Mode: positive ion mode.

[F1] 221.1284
minor (up to 5%): [58.0654,67.0544,71.0686,81.0700,91.0542,93.0699,95.0492,95.0856,107.0853,112.0757,119.0494,132.0437,134.0600,135.0807,136.0619,161.0597,175.0750,176.1069,178.1227,180.1019,194.1176,196.0085,203.0699,216.0543]
intermediate (5 to 25%): [110.0601 [C6H8NO+ (loss of C6H9NO)],152.0706 [C8H10NO2+ (loss of C4H7N)],221.1292 [precursor]]
dominant (over 25%): [70.0652 [C4H8N+ (loss of C8H9NO2)]]
Ion C12H17N2O2+, likely [M+H]+ of C12H16N2O2; structure open. RT = 0.7 min.
Chance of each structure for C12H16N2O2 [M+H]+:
N-(2-hydroxyphenyl)-2-pyrrolidin-2-ylacetamide, O=C(CC1CCCN1)Nc1ccccc1O 10%
something else 90%

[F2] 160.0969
minor (up to 5%): [55.0182,72.9371,81.0699,85.0285,90.0550,90.9477,95.0856,100.0473,100.0758,113.0597,118.0863 [C5H12NO2+ (loss of C2H2O)],137.0303]
intermediate (5 to 25%): [72.0808 [C4H10N+ (loss of C3H4O3)],88.0757 [C4H10NO+ (loss of C3H4O2)],96.0808 [C6H10N+ (loss of CH2O2 + H2O)],99.0441 [C5H7O2+ (loss of C2H7NO)],99.0805 [C6H11O+ (loss of CH3NO2)],105.0699,113.9637,114.0914 [C6H12NO+ (loss of CH2O2)],124.0758 [C7H10NO+ (loss of 2 H2O)],128.0250,131.9743,133.0649,142.0863 [C7H12NO2+ (loss of H2O)],160.0968 [precursor]]
dominant (over 25%): [70.0652 [C4H8N+ (loss of C3H6O3)],71.0492 [C4H7O+ (loss of C3H7NO2)]]
Ion C7H14NO3+, likely [M+H]+ of C7H13NO3; structure open. RT = 0.9 min

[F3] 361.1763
intermediate (5 to 25%): [70.0653 [C4H8N+],81.0336 [C5H5O+],86.0965 [C5H12N+],95.0492 [C6H7O+],106.0653 [C7H8N+],127.0393 [C6H7O3+],130.0654 [C9H8N+],134.0841 [C8H10N2+•],145.0760 [C9H9N2+],159.0918 [C10H11N2+],171.0916 [C11H11N2+ (loss of C8H14O5)],175.0865 [C10H11N2O+ (loss of C9H14O4)],177.1025 [C10H13N2O+ (loss of C9H12O4)],187.0865 [C11H11N2O+ (loss of C8H14O4)],199.0867 [C12H11N2O+ (loss of C7H14O4)],200.1074 [C13H14NO+ (loss of C6H11NO4)],217.0971 [C12H13N2O2+ (loss of C7H12O3)],229.1337 [C14H17N2O+ (loss of C5H8O4)],231.1494 [C14H19N2O+ (loss of C5H6O4)],241.1341 [C15H17N2O+ (loss of C4H8O4)],260.1493,277.1549 [C15H21N2O3+ (loss of C4H4O2)],330.1574 [C18H22N2O4+•],331.1650 [C18H23N2O4+ (loss of CH2O)],344.1482]
dominant (over 25%): [259.1443 [C15H19N2O2+ (loss of C4H6O3)],302.1388 [C17H20NO4+ (loss of C2H5NO)],361.1756 [precursor]]
Best ion formula, uncertain: C19H25N2O5+. RT = 1.2 min

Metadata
Organism listed for the study: Alternaria
Mass spectrometer: Q Exactive
Material: fungal culture extract
Extract: ethyl acetate
Time: 3 weeks
Method: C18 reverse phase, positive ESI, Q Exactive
Dataset: Chemical and Genetic Fungal Diversity
Repository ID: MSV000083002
